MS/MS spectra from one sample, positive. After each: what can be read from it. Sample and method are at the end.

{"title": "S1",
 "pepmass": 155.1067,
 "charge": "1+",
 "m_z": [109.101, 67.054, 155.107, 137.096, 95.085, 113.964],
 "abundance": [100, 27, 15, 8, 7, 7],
 "assignment": ["C8H13+ (loss of CH2O2)", "C5H7+ (loss of C4H8O2)", "C9H15O2+ precursor", "C9H13O+ (loss of H2O)", "C7H11+ (loss of C2H4O2)", ""]}
Call: C9H15O2+; most likely C9H14O2 as [M+H]+. No structure assigned. Confidence 0.91. Observed at 441 s.

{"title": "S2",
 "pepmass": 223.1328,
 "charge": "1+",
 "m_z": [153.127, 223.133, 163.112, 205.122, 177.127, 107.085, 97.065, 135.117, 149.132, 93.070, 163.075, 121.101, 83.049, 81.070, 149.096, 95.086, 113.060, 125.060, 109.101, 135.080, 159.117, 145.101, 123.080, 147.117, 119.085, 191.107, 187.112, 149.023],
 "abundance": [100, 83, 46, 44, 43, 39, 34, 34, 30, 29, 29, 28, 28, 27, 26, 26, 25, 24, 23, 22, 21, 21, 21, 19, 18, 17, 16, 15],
 "assignment": ["C10H17O+ (loss of C3H2O2)", "C13H19O3+ precursor", "C11H15O+ (loss of C2H4O2)", "C13H17O2+ (loss of H2O)", "C12H17O+ (loss of CH2O2)", "C8H11+", "C6H9O+", "C10H15+ (loss of C3H4O3)", "C11H17+ (loss of C2H2O3)", "C7H9+", "C10H11O2+ (loss of C3H8O)", "", "C5H7O+", "C6H9+", "C10H13O+ (loss of C3H6O2)", "C7H11+", "C6H9O2+", "C7H9O2+ (loss of C6H10O)", "C8H13+", "C9H11O+ (loss of C4H8O2)", "C12H15+ (loss of CH2O2 + H2O)", "C11H13+ (loss of C2H6O3)", "", "C11H15+ (loss of C2H4O3)", "C9H11+", "C12H15O2+ (loss of CH4O)", "C13H15O+ (loss of 2 H2O)", ""]}
Call: The ion is C13H19O3+. Confidence 0.99. Observed at 441 s.

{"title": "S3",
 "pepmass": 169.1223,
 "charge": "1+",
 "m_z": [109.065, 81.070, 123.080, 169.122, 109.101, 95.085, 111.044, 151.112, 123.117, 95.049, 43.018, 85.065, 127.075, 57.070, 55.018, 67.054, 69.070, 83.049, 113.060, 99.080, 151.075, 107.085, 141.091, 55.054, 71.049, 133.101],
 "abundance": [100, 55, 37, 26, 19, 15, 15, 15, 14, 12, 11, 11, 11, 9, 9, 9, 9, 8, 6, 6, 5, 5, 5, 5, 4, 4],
 "assignment": ["C7H9O+ (loss of C3H8O)", "C6H9+ (loss of C4H8O2)", "", "C10H17O2+ precursor", "C8H13+ (loss of C2H4O2)", "C7H11+ (loss of C3H6O2)", "C6H7O2+ (loss of C4H10)", "C10H15O+ (loss of H2O)", "C9H15+ (loss of CH2O2)", "C6H7O+ (loss of C4H10O)", "C2H3O+", "C5H9O+ (loss of C5H8O)", "C7H11O2+ (loss of C3H6)", "C4H9+", "C3H3O+", "C5H7+", "C5H9+", "C5H7O+ (loss of C5H10O)", "C6H9O2+ (loss of C4H8)", "C6H11O+ (loss of C4H6O)", "", "C8H11+ (loss of C2H6O2)", "C8H13O2+ (loss of C2H4)", "C4H7+", "C4H7O+ (loss of C6H10O)", "C10H13+ (loss of 2 H2O)"]}
Call: The ion is C10H17O2+. Confidence 1.00. Observed at 443 s.

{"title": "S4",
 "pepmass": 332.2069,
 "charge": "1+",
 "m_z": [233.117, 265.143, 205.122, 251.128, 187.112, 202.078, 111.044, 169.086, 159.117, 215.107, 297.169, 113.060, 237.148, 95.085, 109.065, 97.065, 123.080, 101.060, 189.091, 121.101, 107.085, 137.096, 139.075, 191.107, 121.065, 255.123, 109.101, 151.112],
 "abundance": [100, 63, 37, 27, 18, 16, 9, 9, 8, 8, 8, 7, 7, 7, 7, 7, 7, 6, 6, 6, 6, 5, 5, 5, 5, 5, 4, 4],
 "assignment": ["C14H17O3+ (loss of C2H13NO3)", "C15H21O4+ (loss of CH9NO2)", "C13H17O2+", "C14H19O4+ (loss of C2H11NO2)", "C13H15O+", "", "C6H7O2+", "C9H13O3+", "C12H15+", "C14H15O2+", "C16H25O5+ (loss of H2O + NH3)", "C6H9O2+", "C14H21O3+ (loss of C2H9NO3)", "C7H11+", "C7H9O+", "C6H9O+", "", "C5H9O2+", "", "", "C8H11+", "C9H13O+", "C8H11O2+", "", "C8H9O+", "C13H19O5+ (loss of C3H11NO)", "C8H13+", "C10H15O+"]}
Call: C16H30NO6+; most likely C16H26O6 as [M+NH4]+. No structure assigned. Confidence 0.97. Observed at 446 s.

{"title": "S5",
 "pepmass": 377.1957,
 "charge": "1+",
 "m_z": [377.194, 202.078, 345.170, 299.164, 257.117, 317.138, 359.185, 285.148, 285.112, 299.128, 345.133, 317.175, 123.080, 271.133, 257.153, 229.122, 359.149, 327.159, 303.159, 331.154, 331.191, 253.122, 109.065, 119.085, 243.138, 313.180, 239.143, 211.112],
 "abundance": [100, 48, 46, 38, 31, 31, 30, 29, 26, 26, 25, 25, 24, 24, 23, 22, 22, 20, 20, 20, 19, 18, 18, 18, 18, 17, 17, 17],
 "assignment": ["C21H29O6+ precursor", "", "C20H25O5+ (loss of CH4O)", "C19H23O3+ (loss of C2H6O3)", "C16H17O3+", "C18H21O5+ (loss of C3H8O)", "C21H27O5+ (loss of H2O)", "C18H21O3+ (loss of C3H8O3)", "", "C18H19O4+ (loss of C3H10O2)", "", "C19H25O4+ (loss of C2H4O2)", "", "C17H19O3+", "C17H21O2+", "C15H17O2+", "", "C20H23O4+ (loss of CH6O2)", "C18H23O4+ (loss of C3H6O2)", "C19H23O5+ (loss of C2H6O)", "C20H27O4+ (loss of CH2O2)", "", "C7H9O+", "C9H11+", "C16H19O2+", "C20H25O3+ (loss of CH2O2 + H2O)", "C17H19O+", "C15H15O+"]}
Call: C21H29O6+; most likely C21H28O6 as [M+H]+. No structure assigned. Confidence 0.83. Observed at 446 s.

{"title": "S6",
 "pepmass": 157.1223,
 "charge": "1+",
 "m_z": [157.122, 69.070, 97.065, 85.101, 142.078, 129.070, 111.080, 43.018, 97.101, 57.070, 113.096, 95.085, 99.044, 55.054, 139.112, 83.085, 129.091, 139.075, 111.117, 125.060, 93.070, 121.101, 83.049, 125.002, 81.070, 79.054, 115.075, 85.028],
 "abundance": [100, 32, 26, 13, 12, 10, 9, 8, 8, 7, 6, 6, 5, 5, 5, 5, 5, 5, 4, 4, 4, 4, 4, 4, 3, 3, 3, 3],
 "assignment": ["C9H17O2+ precursor", "C5H9+ (loss of C4H8O2)", "C6H9O+ (loss of C3H8O)", "C6H13+ (loss of C3H4O2)", "", "", "C7H11O+ (loss of C2H6O)", "C2H3O+", "C7H13+ (loss of C2H4O2)", "C4H9+", "C7H13O+ (loss of C2H4O)", "C7H11+ (loss of C2H6O2)", "C5H7O2+ (loss of C4H10)", "C4H7+", "C9H15O+ (loss of H2O)", "C6H11+ (loss of C3H6O2)", "C7H13O2+ (loss of C2H4)", "", "C8H15+ (loss of CH2O2)", "", "C7H9+ (loss of C2H8O2)", "", "C5H7O+ (loss of C4H10O)", "", "C6H9+ (loss of C3H8O2)", "C6H7+ (loss of C3H10O2)", "C6H11O2+ (loss of C3H6)", "C4H5O2+ (loss of C5H12)"]}
Call: C9H17O2+; most likely C9H16O2 as [M+H]+. No structure assigned. Confidence 0.92. Observed at 447 s.

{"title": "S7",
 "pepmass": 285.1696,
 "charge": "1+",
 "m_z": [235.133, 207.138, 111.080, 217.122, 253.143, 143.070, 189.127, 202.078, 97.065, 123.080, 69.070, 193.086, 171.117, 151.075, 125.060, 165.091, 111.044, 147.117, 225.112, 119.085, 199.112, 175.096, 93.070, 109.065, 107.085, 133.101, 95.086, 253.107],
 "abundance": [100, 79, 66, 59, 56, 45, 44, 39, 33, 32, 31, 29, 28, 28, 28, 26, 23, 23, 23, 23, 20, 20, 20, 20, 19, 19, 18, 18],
 "assignment": ["C14H19O3+ (loss of CH6O2)", "C13H19O2+ (loss of C2H6O3)", "C7H11O+", "C14H17O2+ (loss of CH8O3)", "C14H21O4+ (loss of CH4O)", "C7H11O3+", "C13H17O+ (loss of C2H8O4)", "", "C6H9O+", "", "C5H9+", "", "C13H15+", "C9H11O2+", "C7H9O2+", "C10H13O2+", "C6H7O2+", "C11H15+", "C12H17O4+ (loss of C3H8O)", "C9H11+", "C14H15O+ (loss of CH10O4)", "C8H15O4+", "C7H9+", "C7H9O+", "C8H11+", "C10H13+", "C7H11+", ""]}
Call: The ion is C15H25O5+. Confidence 1.00. Observed at 448 s.

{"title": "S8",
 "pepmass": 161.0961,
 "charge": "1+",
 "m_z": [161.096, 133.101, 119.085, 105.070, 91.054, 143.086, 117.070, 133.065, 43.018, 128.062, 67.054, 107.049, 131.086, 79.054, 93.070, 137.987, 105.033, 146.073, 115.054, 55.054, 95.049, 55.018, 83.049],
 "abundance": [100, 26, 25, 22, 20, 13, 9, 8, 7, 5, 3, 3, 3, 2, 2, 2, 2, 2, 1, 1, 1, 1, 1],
 "assignment": ["C11H13O+ precursor", "C10H13+ (loss of CO)", "C9H11+ (loss of C2H2O)", "C8H9+ (loss of C3H4O)", "C7H7+ (loss of C4H6O)", "C11H11+ (loss of H2O)", "C9H9+ (loss of C2H4O)", "C9H9O+ (loss of C2H4)", "C2H3O+", "C10H8+•", "C5H7+ (loss of C6H6O)", "C7H7O+ (loss of C4H6)", "C10H11+ (loss of CH2O)", "C6H7+ (loss of C5H6O)", "C7H9+ (loss of C4H4O)", "", "C7H5O+ (loss of C4H8)", "", "C9H7+ (loss of C2H6O)", "C4H7+", "C6H7O+ (loss of C5H6)", "C3H3O+", "C5H7O+ (loss of C6H6)"]}
Call: The ion is C11H13O+. Confidence 1.00. Observed at 448 s.

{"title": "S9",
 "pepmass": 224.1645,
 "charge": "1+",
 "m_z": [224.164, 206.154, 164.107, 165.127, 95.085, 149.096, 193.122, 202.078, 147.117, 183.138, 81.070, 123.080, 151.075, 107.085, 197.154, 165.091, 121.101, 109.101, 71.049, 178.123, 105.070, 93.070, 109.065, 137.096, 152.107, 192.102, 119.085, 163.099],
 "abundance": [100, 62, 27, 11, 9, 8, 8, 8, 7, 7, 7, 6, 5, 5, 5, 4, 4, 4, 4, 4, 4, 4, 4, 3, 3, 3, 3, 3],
 "assignment": ["C13H22NO2+ precursor", "C13H20NO+ (loss of H2O)", "C10H14NO+ (loss of C3H8O)", "C11H17O+ (loss of C2H5NO)", "C7H11+", "C10H13O+ (loss of C3H9NO)", "C12H17O2+ (loss of CH5N)", "", "C11H15+ (loss of C2H7NO2)", "C11H19O2+ (loss of C2H3N)", "C6H9+", "", "C9H11O2+ (loss of C4H11N)", "C8H11+", "C12H21O2+ (loss of HCN)", "C10H13O2+ (loss of C3H9N)", "", "C8H13+", "C4H7O+", "C11H16NO+ (loss of C2H6O)", "C8H9+", "C7H9+", "C7H9O+", "C9H13O+ (loss of C4H9NO)", "C9H14NO+ (loss of C4H8O)", "", "C9H11+", ""]}
Call: C13H22NO2+; most likely C13H21NO2 as [M+H]+. No structure assigned. Confidence 0.75. Observed at 450 s.

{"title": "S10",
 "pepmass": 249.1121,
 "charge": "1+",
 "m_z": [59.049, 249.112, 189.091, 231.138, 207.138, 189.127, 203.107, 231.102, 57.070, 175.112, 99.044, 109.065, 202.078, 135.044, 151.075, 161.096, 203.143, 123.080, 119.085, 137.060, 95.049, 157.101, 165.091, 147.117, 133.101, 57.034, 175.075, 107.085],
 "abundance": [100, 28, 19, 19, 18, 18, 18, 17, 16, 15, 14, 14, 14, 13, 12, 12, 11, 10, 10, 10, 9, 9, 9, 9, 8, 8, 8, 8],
 "assignment": ["C3H7O+", "C14H17O4+ precursor", "C12H13O2+ (loss of C2H4O2)", "", "", "", "C13H15O2+ (loss of CH2O2)", "C14H15O3+ (loss of H2O)", "C4H9+", "C12H15O+ (loss of C2H2O3)", "C5H7O2+", "C7H9O+", "", "C8H7O2+", "C9H11O2+ (loss of C5H6O2)", "C11H13O+ (loss of C3H4O3)", "", "", "C9H11+", "C8H9O2+", "C6H7O+", "C12H13+ (loss of C2H4O4)", "C10H13O2+ (loss of C4H4O2)", "C11H15+", "C10H13+", "C3H5O+", "C11H11O2+ (loss of C3H6O2)", "C8H11+"]}
Call: The ion is C14H17O4+. Confidence 1.00. Observed at 451 s.

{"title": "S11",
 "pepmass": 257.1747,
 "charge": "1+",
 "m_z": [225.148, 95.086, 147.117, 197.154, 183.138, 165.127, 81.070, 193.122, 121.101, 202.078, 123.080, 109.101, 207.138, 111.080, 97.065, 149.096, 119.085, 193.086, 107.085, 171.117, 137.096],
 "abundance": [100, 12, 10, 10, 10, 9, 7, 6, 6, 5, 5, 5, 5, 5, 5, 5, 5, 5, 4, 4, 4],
 "assignment": ["C13H21O3+ (loss of CH4O)", "C7H11+", "C11H15+", "C12H21O2+ (loss of C2H4O2)", "C11H19O2+ (loss of C3H6O2)", "C11H17O+ (loss of C3H8O3)", "C6H9+", "C12H17O2+ (loss of C2H8O2)", "", "", "", "C8H13+", "C13H19O2+ (loss of CH6O2)", "C7H11O+", "C6H9O+", "", "C9H11+", "", "C8H11+", "C13H15+ (loss of CH10O4)", "C9H13O+"]}
Call: C14H25O4+; most likely C14H24O4 as [M+H]+. No structure assigned. Confidence 0.95. Observed at 451 s.

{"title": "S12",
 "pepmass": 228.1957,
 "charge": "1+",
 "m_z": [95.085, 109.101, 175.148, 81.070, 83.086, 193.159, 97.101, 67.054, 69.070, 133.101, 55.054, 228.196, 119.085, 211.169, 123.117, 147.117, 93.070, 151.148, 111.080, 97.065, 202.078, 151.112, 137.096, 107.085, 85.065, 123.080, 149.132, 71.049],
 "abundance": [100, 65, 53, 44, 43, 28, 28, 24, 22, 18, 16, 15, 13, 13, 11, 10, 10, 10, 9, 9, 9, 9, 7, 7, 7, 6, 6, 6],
 "assignment": ["C7H11+", "C8H13+", "C13H19+ (loss of 2 H2O + NH3)", "C6H9+", "C6H11+", "C13H21O+ (loss of H2O + NH3)", "C7H13+", "C5H7+", "C5H9+", "C10H13+ (loss of C3H13NO2)", "C4H7+", "C13H26NO2+ precursor", "C9H11+", "C13H23O2+ (loss of NH3)", "C9H15+", "C11H15+ (loss of C2H11NO2)", "C7H9+", "C11H19+ (loss of C2H7NO2)", "C7H11O+", "C6H9O+", "", "C10H15O+ (loss of C3H11NO)", "", "C8H11+", "C5H9O+", "", "C11H17+ (loss of C2H9NO2)", "C4H7O+"]}
Call: The ion is C13H26NO2+. Confidence 1.00. Observed at 454 s.

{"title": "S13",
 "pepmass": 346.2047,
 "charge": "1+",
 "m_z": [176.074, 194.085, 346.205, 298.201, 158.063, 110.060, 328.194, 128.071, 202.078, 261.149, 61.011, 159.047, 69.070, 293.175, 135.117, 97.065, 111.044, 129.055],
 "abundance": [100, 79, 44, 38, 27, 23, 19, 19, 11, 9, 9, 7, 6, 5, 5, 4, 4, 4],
 "assignment": ["C7H14NO2S+", "C7H16NO3S+", "C17H32NO4S+ precursor", "C16H28NO4+ (loss of CH4S)", "C7H12NOS+", "C6H8NO+", "C17H30NO3S+ (loss of H2O)", "C6H10NO2+", "", "", "C2H5S+", "C7H11O2S+", "C5H9+", "", "C10H15+", "C6H9O+", "C6H7O2+", "C6H9O3+"]}
Call: Ion formula probably C17H32NO4S+. Confidence 0.87. Observed at 454 s.

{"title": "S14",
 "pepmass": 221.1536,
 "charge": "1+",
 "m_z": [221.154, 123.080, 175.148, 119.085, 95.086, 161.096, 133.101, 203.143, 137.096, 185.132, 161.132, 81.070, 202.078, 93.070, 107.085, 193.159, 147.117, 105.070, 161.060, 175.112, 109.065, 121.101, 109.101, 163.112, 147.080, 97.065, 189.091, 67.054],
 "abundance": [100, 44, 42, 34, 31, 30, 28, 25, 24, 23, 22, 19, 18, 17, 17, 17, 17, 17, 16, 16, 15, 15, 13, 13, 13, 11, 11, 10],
 "assignment": ["C14H21O2+ precursor", "", "C13H19+ (loss of CH2O2)", "C9H11+", "C7H11+", "C11H13O+ (loss of C3H8O)", "C10H13+ (loss of C4H8O2)", "C14H19O+ (loss of H2O)", "C9H13O+ (loss of C5H8O)", "C14H17+ (loss of 2 H2O)", "C12H17+ (loss of C2H4O2)", "C6H9+", "", "C7H9+", "C8H11+", "C13H21O+ (loss of CO)", "C11H15+ (loss of C3H6O2)", "C8H9+", "", "C12H15O+ (loss of C2H6O)", "C7H9O+", "", "C8H13+", "C11H15O+ (loss of C3H6O)", "C10H11O+ (loss of C4H10O)", "C6H9O+", "", "C5H7+"]}
Call: The ion is C14H21O2+. Confidence 1.00. Observed at 455 s.

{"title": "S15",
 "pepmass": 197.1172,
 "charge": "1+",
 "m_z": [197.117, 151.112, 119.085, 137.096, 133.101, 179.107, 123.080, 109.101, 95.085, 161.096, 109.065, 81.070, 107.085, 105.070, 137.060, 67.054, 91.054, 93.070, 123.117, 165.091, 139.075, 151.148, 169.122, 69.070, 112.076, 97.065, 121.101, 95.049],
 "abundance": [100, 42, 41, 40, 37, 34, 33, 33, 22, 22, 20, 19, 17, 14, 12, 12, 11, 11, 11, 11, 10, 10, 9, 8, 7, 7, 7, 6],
 "assignment": ["C11H17O3+ precursor", "C10H15O+ (loss of CH2O2)", "C9H11+ (loss of C2H6O3)", "C9H13O+ (loss of C2H4O2)", "C10H13+ (loss of CH2O2 + H2O)", "C11H15O2+ (loss of H2O)", "", "C8H13+ (loss of C3H4O3)", "C7H11+", "C11H13O+ (loss of 2 H2O)", "C7H9O+ (loss of C4H8O2)", "C6H9+", "C8H11+ (loss of C3H6O3)", "C8H9+ (loss of C3H8O3)", "C8H9O2+ (loss of C3H8O)", "C5H7+", "C7H7+", "C7H9+", "C9H15+ (loss of C2H2O3)", "C10H13O2+ (loss of CH4O)", "C8H11O2+ (loss of C3H6O)", "", "C10H17O2+ (loss of CO)", "C5H9+", "", "C6H9O+", "", "C6H7O+"]}
Call: The ion is C11H17O3+. Confidence 1.00. Observed at 455 s.

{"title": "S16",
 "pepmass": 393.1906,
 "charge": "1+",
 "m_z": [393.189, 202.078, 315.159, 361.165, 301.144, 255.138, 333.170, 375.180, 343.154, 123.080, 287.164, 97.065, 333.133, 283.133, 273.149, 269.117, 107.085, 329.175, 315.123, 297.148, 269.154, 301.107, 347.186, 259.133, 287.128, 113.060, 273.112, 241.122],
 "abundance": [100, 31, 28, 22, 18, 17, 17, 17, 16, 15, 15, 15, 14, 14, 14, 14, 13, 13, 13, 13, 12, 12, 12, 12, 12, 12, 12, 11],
 "assignment": ["C21H29O7+ precursor", "", "C19H23O4+ (loss of C2H6O3)", "C20H25O6+ (loss of CH4O)", "C18H21O4+ (loss of C3H8O3)", "C17H19O2+", "C19H25O5+ (loss of C2H4O2)", "C21H27O6+ (loss of H2O)", "C20H23O5+ (loss of CH6O2)", "", "C18H23O3+", "C6H9O+", "C18H21O6+ (loss of C3H8O)", "C18H19O3+", "C17H21O3+", "", "C8H11+", "C20H25O4+ (loss of CH2O2 + H2O)", "C18H19O5+ (loss of C3H10O2)", "C19H21O3+ (loss of C2H8O4)", "C18H21O2+", "", "C20H27O5+ (loss of CH2O2)", "C16H19O3+", "C17H19O4+", "C6H9O2+", "C16H17O4+", "C16H17O2+"]}
Call: The ion is C21H29O7+. Confidence 0.99. Observed at 456 s.

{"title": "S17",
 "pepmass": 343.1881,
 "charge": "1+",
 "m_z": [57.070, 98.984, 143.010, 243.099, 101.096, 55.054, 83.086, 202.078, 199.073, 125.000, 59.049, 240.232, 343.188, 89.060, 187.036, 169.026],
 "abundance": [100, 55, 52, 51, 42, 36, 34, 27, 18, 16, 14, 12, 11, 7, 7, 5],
 "assignment": ["C4H9+", "H4O4P+", "C2H8O5P+", "C8H20O6P+", "C6H13O+", "C4H7+", "C6H11+", "", "C6H16O5P+", "C2H6O4P+", "C3H7O+", "", "C14H32O7P+ precursor", "C4H9O2+", "C4H12O6P+", "C4H10O5P+"]}
Call: C14H32O7P+; most likely C14H31O7P as [M+H]+. No structure assigned. Confidence 0.95. Observed at 458 s.
Possible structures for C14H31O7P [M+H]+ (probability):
  bis(2-butoxyethyl) 2-hydroxyethyl phosphate, CCCCOCCOP(=O)(OCCO)OCCOCCCC: 30%
  CCCCOCCOCCOP(=O)(O)OCCOCCCC (in silico): 11%
  other: 59%

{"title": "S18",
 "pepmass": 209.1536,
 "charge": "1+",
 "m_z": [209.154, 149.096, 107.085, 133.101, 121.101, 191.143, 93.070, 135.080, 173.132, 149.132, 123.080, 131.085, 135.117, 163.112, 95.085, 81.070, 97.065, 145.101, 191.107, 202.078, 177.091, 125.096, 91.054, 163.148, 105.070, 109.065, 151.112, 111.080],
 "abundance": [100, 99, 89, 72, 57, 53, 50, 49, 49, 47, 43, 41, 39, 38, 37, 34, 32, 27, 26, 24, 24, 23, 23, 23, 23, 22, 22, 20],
 "assignment": ["C13H21O2+ precursor", "C10H13O+ (loss of C3H8O)", "C8H11+", "C10H13+ (loss of C3H8O2)", "", "C13H19O+ (loss of H2O)", "C7H9+", "C9H11O+ (loss of C4H10O)", "C13H17+ (loss of 2 H2O)", "C11H17+ (loss of C2H4O2)", "", "C10H11+ (loss of C3H10O2)", "C10H15+ (loss of C3H6O2)", "C11H15O+ (loss of C2H6O)", "C7H11+", "C6H9+", "C6H9O+", "C11H13+ (loss of C2H8O2)", "", "", "", "C8H13O+ (loss of C5H8O)", "C7H7+", "C12H19+ (loss of CH2O2)", "C8H9+", "C7H9O+", "C10H15O+ (loss of C3H6O)", "C7H11O+ (loss of C6H10O)"]}
Call: The ion is C13H21O2+. Confidence 1.00. Observed at 461 s.

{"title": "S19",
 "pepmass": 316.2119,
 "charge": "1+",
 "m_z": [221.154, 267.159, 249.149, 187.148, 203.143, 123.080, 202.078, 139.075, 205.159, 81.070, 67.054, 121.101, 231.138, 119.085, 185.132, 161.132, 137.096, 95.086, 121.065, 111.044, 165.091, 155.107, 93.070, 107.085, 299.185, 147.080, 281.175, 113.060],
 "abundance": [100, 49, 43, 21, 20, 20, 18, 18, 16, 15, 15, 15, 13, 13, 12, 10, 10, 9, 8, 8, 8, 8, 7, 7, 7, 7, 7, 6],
 "assignment": ["C14H21O2+ (loss of C2H9NO3)", "C15H23O4+ (loss of CH7NO)", "C15H21O3+ (loss of CH9NO2)", "C14H19+", "C14H19O+", "", "", "C8H11O2+", "C14H21O+", "C6H9+", "C5H7+", "", "C15H19O2+ (loss of CH11NO3)", "C9H11+", "C14H17+", "C12H17+", "C9H13O+", "C7H11+", "C8H9O+", "C6H7O2+", "C10H13O2+", "C9H15O2+", "C7H9+", "C8H11+", "C16H27O5+ (loss of NH3)", "C10H11O+", "C16H25O4+ (loss of H2O + NH3)", "C6H9O2+"]}
Call: The ion is C16H30NO5+. Confidence 1.00. Observed at 462 s.

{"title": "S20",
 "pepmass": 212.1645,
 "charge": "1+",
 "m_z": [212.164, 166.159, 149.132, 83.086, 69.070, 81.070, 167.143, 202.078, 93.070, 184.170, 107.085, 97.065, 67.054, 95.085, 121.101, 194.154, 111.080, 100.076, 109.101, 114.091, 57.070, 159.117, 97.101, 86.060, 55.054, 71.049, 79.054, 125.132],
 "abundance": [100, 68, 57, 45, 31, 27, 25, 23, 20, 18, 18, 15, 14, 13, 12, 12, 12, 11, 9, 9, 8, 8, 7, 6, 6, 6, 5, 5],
 "assignment": ["C12H22NO2+ precursor", "C11H20N+ (loss of CH2O2)", "C11H17+ (loss of CH5NO2)", "C6H11+", "C5H9+", "C6H9+", "C11H19O+ (loss of CH3NO)", "", "C7H9+", "", "C8H11+", "C6H9O+", "C5H7+", "C7H11+", "", "", "C7H11O+", "", "C8H13+", "C6H12NO+ (loss of C6H10O)", "C4H9+", "C12H15+ (loss of 2 H2O + NH3)", "C7H13+", "", "C4H7+", "C4H7O+", "C6H7+", "C9H17+ (loss of C3H5NO2)"]}
Call: Level 3: related to the [M+H-H2O]+ ion of Dodecanedioic acid, O=C(O)CCCCCCCCCCC(=O)O, with +HN -O (-0.9840 Da). 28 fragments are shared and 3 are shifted. Ion formula C12H22NO2+. Treat the relationship as a lead only. Observed at 462 s.

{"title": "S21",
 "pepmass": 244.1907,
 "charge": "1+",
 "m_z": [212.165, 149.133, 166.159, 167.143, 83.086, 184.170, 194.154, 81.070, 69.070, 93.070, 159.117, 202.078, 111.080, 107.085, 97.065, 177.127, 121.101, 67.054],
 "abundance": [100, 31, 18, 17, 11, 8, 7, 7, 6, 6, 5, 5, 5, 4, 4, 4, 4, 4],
 "assignment": ["C12H22NO2+ (loss of CH4O)", "C11H17+ (loss of C2H9NO3)", "C11H20N+ (loss of C2H6O3)", "C11H19O+ (loss of C2H7NO2)", "C6H11+", "C11H22NO+ (loss of C2H4O2)", "C12H20NO+ (loss of CH6O2)", "C6H9+", "C5H9+", "C7H9+", "C12H15+ (loss of CH11NO3)", "", "C7H11O+", "C8H11+", "C6H9O+", "C12H17O+ (loss of CH9NO2)", "", "C5H7+"]}
Call: C13H26NO3+; most likely C13H25NO3 as [M+H]+. No structure assigned. Likely class: Fatty Acyls. Confidence 1.00. Observed at 462 s.

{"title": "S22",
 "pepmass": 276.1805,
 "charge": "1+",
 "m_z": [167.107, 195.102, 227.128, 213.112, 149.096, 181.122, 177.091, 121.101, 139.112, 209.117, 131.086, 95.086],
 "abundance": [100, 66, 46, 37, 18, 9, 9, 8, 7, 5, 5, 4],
 "assignment": ["C10H15O2+", "C11H15O3+ (loss of C2H11NO2)", "C12H19O4+ (loss of CH7NO)", "C11H17O4+ (loss of C2H9NO)", "C10H13O+", "C11H17O2+ (loss of C2H9NO3)", "C11H13O2+ (loss of C2H13NO3)", "", "C9H15O+", "C12H17O3+ (loss of CH9NO2)", "C10H11+", "C7H11+"]}
Call: The ion is C13H26NO5+. Confidence 1.00. Observed at 464 s.

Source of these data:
Source given for the study: environmental samples
Study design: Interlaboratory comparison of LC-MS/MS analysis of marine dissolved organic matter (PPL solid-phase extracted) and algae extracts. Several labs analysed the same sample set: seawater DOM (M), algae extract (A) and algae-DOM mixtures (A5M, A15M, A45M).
Extract: PPL solid-phase extraction
Method: laboratory 19
Material: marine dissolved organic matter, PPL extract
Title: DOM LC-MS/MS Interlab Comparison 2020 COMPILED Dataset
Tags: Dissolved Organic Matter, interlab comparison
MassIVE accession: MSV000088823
